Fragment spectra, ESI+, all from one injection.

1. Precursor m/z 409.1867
118.0608 (5, C3H8N3O2+), 132.0832 (9), 144.0795 (6, C10H10N+), 146.0600 (15, C9H8NO+), 147.0199 (9), 147.0420 (10), 157.0444 (6), 160.9822 (5), 163.0795 (5), 170.0583 (6), 177.0540 (15, C10H9O3+), 181.0856 (7, C10H13O3+), 188.0403 (8), 188.0695 (100, C11H10NO2+), 189.0720 (16), 205.0936 (80, C6H13N4O4+), 206.0991 (7), 236.0540 (6), 246.1114 (5, C14H16NO3+), 250.1053 (5), 271.1146 (5), 278.0262 (5), 291.8390 (6), 307.0742 (6), 307.1058 (5, C18H15N2O3+), 308.0435 (5), 368.8849 (7), 386.9988 (5)
-> The ion is C22H25N4O4+. Elutes at 1.3 min.

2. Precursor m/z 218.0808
130.0678 (1), 131.0758 (1), 144.0815 (1, C10H10N+ loss of C2H2O3), 146.0956 (1, C10H12N+ loss of C2O3), 159.0673 (2), 172.0747 (2, C11H10NO+ loss of CH2O2), 173.0830 (15), 174.0901 (4, C11H12NO+ loss of CO2), 200.0692 (6, C12H10NO2+ loss of H2O), 201.0691 (1), 218.0809 (100, C12H12NO3+ precursor)
-> The ion is C12H12NO3+. Likely class: Quinolines and derivatives. Elutes at 1.5 min.

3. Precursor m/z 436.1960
83.0492 (2), 146.0579 (2), 174.0957 (3), 176.0677 (2), 180.0799 (1), 190.0830 (2), 193.0439 (1), 202.0870 (22, C12H12NO2+), 203.0877 (5), 219.0097 (1), 224.1042 (9), 225.1159 (2), 226.0842 (6, C14H12NO2+), 256.1331 (39, C16H18NO2+), 257.1344 (11), 261.0336 (1), 264.9826 (1), 274.1410 (14), 275.1437 (5), 299.0611 (2), 303.9775 (2), 325.8706 (2), 357.0492 (1), 377.0873 (1), 415.9890 (2), 416.7199 (2), 434.1000 (1), 436.1968 (100, C22H30NO8+ precursor)
-> Likely formula C22H29NO8 ([M+H]+, ion C22H30NO8+). Likely class: Quinolines and derivatives. Elutes at 1.6 min.

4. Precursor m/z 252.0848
88.0381 (9, C3H6NO2+), 91.0527 (26, C7H7+), 116.0324 (3), 119.0544 (2), 134.0076 (3), 134.0438 (100, C4H8NO4+), 135.0456 (3), 135.0804 (3), 136.0721 (3), 158.9954 (2), 161.0163 (2), 165.0651 (2), 169.0240 (3), 173.0198 (3), 173.1329 (3), 179.0645 (2), 198.1613 (4), 204.0787 (2), 204.9857 (2), 206.0806 (3, C11H12NO3+ loss of CH2O2), 218.9256 (3), 220.0340 (2), 229.0742 (3), 232.0429 (2), 234.0777 (17, C12H12NO4+ loss of H2O), 234.9493 (3), 237.0278 (3), 252.0849 (45, C12H14NO5+ precursor)
-> [M+H]+ of C12H13NO5. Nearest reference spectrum Phenylacetylaspartic acid, c1cccc(CC(=O)NC(CC(=O)O)C(=O)O)c1; the fit is partial, so an isomer is as likely. (Organic acids and derivatives / Carboxylic acids and derivatives). Elutes at 1.8 min.

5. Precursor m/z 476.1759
85.0281 (2), 134.0595 (26, C8H8NO+), 135.0618 (3), 145.0482 (4), 152.0699 (100, C8H10NO2+), 153.0731 (10), 163.0588 (3), 251.0640 (2)
-> The ion is C20H30NO12+. Likely class: Benzene and substituted derivatives. Elutes at 2.0 min.

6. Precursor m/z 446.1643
115.0384 (3), 133.0486 (8, C5H9O4+), 134.0595 (35, C8H8NO+), 135.0605 (2), 152.0697 (100, C8H10NO2+), 153.0705 (10), 207.0649 (4), 284.1111 (8, C13H18NO6+), 314.1191 (3), 446.1606 (3, C19H28NO11+ precursor)
-> Likely formula C19H27NO11 ([M+H]+, ion C19H28NO11+). Elutes at 2.2 min.
Structure candidates for C19H27NO11 [M+H]+, most likely first: Lucuminamide, NC(=O)C(OC1OC(COC2OCC(O)C(O)C2O)C(O)C(O)C1O)c1ccccc1 0.07; CNc1ccccc1C(=O)OC1OC(COC2OCC(O)C(O)C2O)C(O)C(O)C1O (in silico) 0.05; CNc1ccccc1C(=O)OC1OC(COC2OCC(O)(CO)C2O)C(O)C(O)C1O (in silico) 0.03; not listed 0.85

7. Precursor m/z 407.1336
121.0616 (8), 147.0615 (11), 175.0372 (13, C10H7O3+), 197.0498 (7), 203.0688 (21, C12H11O3+), 210.0697 (9), 227.0717 (26, C14H11O3+), 228.0809 (10), 241.0958 (9), 244.9763 (9), 245.0812 (100, C14H13O4+), 246.0729 (9), 273.0732 (12, C15H13O5+), 274.0808 (7), 279.0533 (10), 298.0619 (7), 322.0565 (8), 330.0696 (10), 332.0730 (9), 340.1868 (9), 348.1256 (8), 348.8812 (12), 355.0997 (11, C16H19O9+ loss of C4H4), 364.0338 (9), 378.1201 (8), 399.1135 (7), 405.1729 (8), 407.1335 (30, C20H23O9+ precursor)
-> The ion is C20H23O9+. Elutes at 2.4 min.

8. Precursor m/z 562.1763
85.0272 (26, C4H5O2+), 87.0069 (8, C3H3O3+), 105.0167 (18, C3H5O4+), 127.0362 (8), 134.0584 (46, C8H8NO+), 135.0696 (11), 145.0487 (29, C6H9O4+), 152.0686 (100), 153.0729 (8), 176.0678 (7), 189.0277 (8), 190.0534 (7), 213.0357 (11), 221.1174 (7, C13H17O3+), 231.0500 (23, C9H11O7+), 249.0607 (28, C9H13O8+), 337.1055 (40, C20H17O5+), 346.0988 (8, C10H20NO12+), 395.4883 (8), 448.9612 (8), 457.1721 (9, C21H29O11+), 465.2082 (9), 482.9707 (8), 495.5510 (9), 516.1447 (8), 551.1864 (8), 559.1806 (9), 559.2425 (8)
-> The ion is C23H32NO15+. Elutes at 2.5 min.

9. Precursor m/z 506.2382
81.0348 (8, C5H5O+), 161.0592 (45, C10H9O2+), 175.0751 (7, C11H11O2+), 191.0736 (18), 195.0809 (6, C14H11O+), 205.0479 (9, C11H9O4+), 207.0654 (10, C11H11O4+), 213.0921 (9, C14H13O2+), 215.1089 (6), 221.0966 (7, C16H13O+), 241.1229 (6, C16H17O2+), 269.1531 (6, C18H21O2+), 365.1758 (7, C23H25O4+), 367.1873 (12, C23H27O4+), 375.1797 (51, C21H27O6+), 376.1873 (20), 392.1982 (8), 397.2050 (7), 407.1891 (8), 409.2022 (11, C25H29O5+ loss of CH7NO4), 425.1968 (70, C25H29O6+ loss of CH7NO3), 426.2011 (15), 427.2204 (15), 435.1638 (6, C22H27O9+ loss of C4H9N), 471.1997 (100, C26H31O8+ loss of H2O + NH3), 472.2034 (28), 489.2126 (17, C26H33O9+ loss of NH3), 506.2433 (8, C26H36NO9+ precursor)
-> Likely formula C26H32O9 ([M+NH4]+, ion C26H36NO9+). Elutes at 2.6 min.
Structure candidates for C26H32O9 [M+NH4]+, most likely first: Limonoate A-ring-lactone, CC1(C)OC2CC(=O)OCC23C1CC(=O)C1(C)C3CCC(C)(C(O)c2ccoc2)C12OC2C(=O)O 0.07; CC1(C)OC(=O)CC(O)C2(C)C1CC(=O)C1(C)C2C(O)CC2(C)C(c3ccoc3)OC(=O)C3OC321 0.04; not listed 0.89

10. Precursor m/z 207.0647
95.0481 (1, C6H7O+), 105.0329 (2, C7H5O+), 119.0479 (15, C8H7O+ loss of C3H4O3), 125.9853 (4), 133.0256 (1), 145.0309 (5), 147.0434 (28, C9H7O2+ loss of C2H4O2), 148.0503 (4), 149.0595 (2, C9H9O2+ loss of C2H2O2), 150.0278 (2), 155.9765 (1), 157.0179 (2), 157.0422 (2), 158.9927 (3), 161.9927 (2), 162.0101 (2), 171.0435 (2, C11H7O2+ loss of 2 H2O), 174.0530 (2), 174.9809 (2), 175.0394 (30, C10H7O3+ loss of CH4O), 176.0226 (2), 176.0424 (5), 177.0546 (2, C10H9O3+ loss of CH2O), 179.0680 (3), 189.0753 (2), 207.0653 (100, C11H11O4+ precursor)
-> [M+H-H2O]+ of C11H12O5: Sinapic acid, COc1cc(C=CC(=O)O)cc(OC)c1O, or an isomer much like it. Likely class: Cinnamic acids and derivatives. Elutes at 2.8 min.
Structure candidates for C11H12O5 [M+H-H2O]+, most likely first: Sinapic acid, COc1cc(C=CC(=O)O)cc(OC)c1O 0.40; not listed 0.60

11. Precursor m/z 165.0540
84.9590 (7), 119.0501 (12, C8H7O+ loss of CH2O2), 120.9150 (5), 122.0032 (10), 125.9871 (7), 129.9882 (9), 133.0517 (7), 133.9872 (10), 142.9875 (17), 143.9955 (10), 147.0447 (100, C9H7O2+ loss of H2O), 149.0519 (6), 152.0436 (6), 162.0020 (4), 165.0566 (36)
-> The ion is C9H9O3+. Elutes at 2.9 min.

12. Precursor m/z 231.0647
115.0535 (3), 128.0608 (2), 133.0625 (4), 157.0651 (5, C11H9O+ loss of C2H2O3), 175.0378 (4), 176.0446 (3), 189.0532 (100, C11H9O3+ loss of C2H2O), 190.0590 (11), 208.0594 (2), 213.0593 (6), 214.0606 (3), 215.0634 (3), 229.0829 (5), 231.0643 (99, C13H11O4+ precursor)
-> Likely formula C13H10O4 ([M+H]+, ion C13H11O4+). Elutes at 3.0 min.
Structure candidates for C13H10O4 [M+H]+, most likely first: 7-hydroxy-6-(3-oxobut-1-en-1-yl)-2H-chromen-2-one, CC(=O)C=Cc1cc2ccc(=O)oc2cc1O 0.30; 7-hydroxy-3-[(E)-3-oxobut-1-enyl]chromen-2-one, CC(=O)C=Cc1cc2ccc(O)cc2oc1=O 0.05; not listed 0.65

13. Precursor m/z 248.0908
107.0731 (4), 109.0301 (5), 127.0387 (7, C6H7O3+), 132.9642 (5), 133.1003 (6, C10H13+), 145.0693 (4), 147.0369 (3), 162.0274 (5), 171.0382 (3), 184.9470 (5), 189.0553 (75, C11H9O3+ loss of C2H5NO), 190.0605 (5), 203.0211 (5), 213.0533 (5, C13H9O3+ loss of H2O + NH3), 221.0596 (4), 229.0635 (6), 230.0807 (5, C13H12NO3+ loss of H2O), 231.0200 (7), 231.0646 (100, C13H11O4+ loss of NH3), 232.0683 (19), 236.0885 (4), 242.1176 (6)
-> The ion is C13H14NO4+. Elutes at 3.0 min.

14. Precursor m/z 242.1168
105.0249 (7), 120.0806 (100, C8H10N+), 121.0859 (4), 122.1047 (3), 131.0463 (2), 146.0641 (2), 154.0251 (5), 155.0857 (3), 175.0350 (4), 183.0786 (4, C13H11O+ loss of C2H5NO), 187.0452 (4), 188.0729 (8), 189.0529 (23), 195.0518 (4), 199.0450 (3), 202.0503 (4), 213.0555 (5), 215.0616 (4), 215.1067 (3), 224.1049 (13, C15H14NO+ loss of H2O), 230.0355 (3)
-> Likely formula C15H15NO2 ([M+H]+, ion C15H16NO2+). Elutes at 3.1 min.
Structure candidates for C15H15NO2 [M+H]+, most likely first: (2-amino-1-phenylethyl) benzoate, NCC(OC(=O)c1ccccc1)c1ccccc1 0.08; 2-(4-aminophenyl)ethyl benzoate, Nc1ccc(CCOC(=O)c2ccccc2)cc1 0.04; not listed 0.88

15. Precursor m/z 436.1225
230.0436 (3), 231.0510 (7, C9H11O7+), 274.0705 (100, C14H12NO5+), 275.0761 (14), 436.1227 (50, C20H22NO10+ precursor)
-> Likely formula C20H21NO10 ([M+H]+, ion C20H22NO10+). Elutes at 3.5 min.

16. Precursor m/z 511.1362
134.0598 (4), 146.0800 (4), 155.0779 (4), 167.0926 (5), 187.0505 (5), 203.1033 (3), 219.0197 (3), 219.1657 (4), 251.0634 (5), 251.1627 (4), 252.0659 (5), 267.0022 (5), 267.0631 (100), 268.0681 (19), 269.0735 (9), 281.0763 (21, C15H14NaO4+), 283.1232 (5), 299.0960 (9), 314.0498 (4), 330.3574 (4), 351.3975 (5), 367.1519 (4), 385.9337 (5), 400.2297 (4), 410.7877 (5), 445.4291 (4), 500.9703 (4), 509.2339 (13)
-> The ion is C28H24NaO8+. Likely class: Coumarins and derivatives. This ion alone may not settle the call. Elutes at 3.9 min.

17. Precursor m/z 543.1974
159.1187 (3), 243.1024 (6, C15H15O3+), 281.0780 (21), 282.0817 (4), 283.0488 (5), 283.0947 (100), 284.0982 (15), 299.0914 (4, C17H15O5+), 301.1046 (28), 302.1082 (9), 313.0981 (14), 314.1113 (8), 321.7162 (3), 324.1217 (5), 343.0729 (3), 395.4745 (4), 421.1385 (3), 442.4855 (3), 457.9017 (3), 489.0856 (3), 498.4955 (8), 502.1799 (3), 507.4951 (15), 509.9974 (7), 510.4565 (3), 512.0032 (4), 519.5051 (4), 543.1959 (4, C30H32NaO8+ precursor)
-> The ion is C30H32NaO8+. Elutes at 4.0 min.

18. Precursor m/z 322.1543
130.0643 (25, C9H8N+), 147.0645 (4), 150.0555 (100, C8H8NO2+), 151.0549 (4), 175.0851 (3), 191.0828 (13, C10H11N2O2+), 198.0732 (6), 203.0781 (4), 205.0932 (4), 231.0882 (4), 232.0989 (8), 247.0797 (5), 248.0952 (4), 253.0395 (3), 256.1314 (4), 257.1440 (3), 263.1193 (42, C17H15N2O+ loss of C2H5NO), 264.1211 (19), 277.1144 (4), 281.0768 (22), 284.9506 (3), 289.0903 (4), 291.1078 (5), 299.0898 (10), 304.1430 (14, C19H18N3O+ loss of H2O), 320.0925 (6), 320.1394 (92), 322.1538 (55, C19H20N3O2+ precursor)
-> Likely formula C19H19N3O2 ([M+H]+, ion C19H20N3O2+). Elutes at 4.1 min.

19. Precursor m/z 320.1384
130.0659 (13, C9H8N+), 131.0695 (2), 144.0500 (1), 150.0540 (5, C8H8NO2+), 162.0523 (2), 180.0791 (1, C13H10N+), 181.0881 (2), 191.0811 (6, C10H11N2O2+), 203.0832 (2), 204.0790 (2, C15H10N+), 218.0830 (2), 231.0920 (2, C16H11N2+ loss of C3H7NO2), 232.0982 (8), 236.1028 (2), 247.0851 (2, C16H11N2O+ loss of C3H7NO), 248.0916 (5), 256.1331 (6), 257.1381 (1), 261.0968 (1), 263.1161 (30, C17H15N2O+ loss of C2H3NO), 264.1194 (4), 274.1439 (1), 277.0936 (2), 281.0693 (2), 305.1192 (1), 306.9032 (1), 318.0906 (2), 320.1384 (100, C19H18N3O2+ precursor)
-> Likely formula C19H17N3O2 ([M+H]+, ion C19H18N3O2+). Elutes at 4.1 min.

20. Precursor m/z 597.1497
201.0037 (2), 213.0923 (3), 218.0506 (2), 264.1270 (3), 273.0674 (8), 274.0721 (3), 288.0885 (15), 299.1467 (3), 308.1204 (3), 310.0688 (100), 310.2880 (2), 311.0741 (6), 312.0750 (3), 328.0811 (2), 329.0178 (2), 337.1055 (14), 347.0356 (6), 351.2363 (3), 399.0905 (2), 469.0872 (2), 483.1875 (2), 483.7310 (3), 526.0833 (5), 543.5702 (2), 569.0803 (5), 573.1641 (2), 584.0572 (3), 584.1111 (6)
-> The ion is C30H26N2NaO10+. Elutes at 4.2 min.

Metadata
Sample origin: Citrus sinensis
MS platform: maXis 4G
Preparation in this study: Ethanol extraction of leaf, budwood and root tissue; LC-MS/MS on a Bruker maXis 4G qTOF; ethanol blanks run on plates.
Health: Sick
Genotype: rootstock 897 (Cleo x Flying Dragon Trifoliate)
Extract: ethanol
Strain: Ruby Red scion
Disease rating: 4
Setting: orchard grove
Material: Roots
Study: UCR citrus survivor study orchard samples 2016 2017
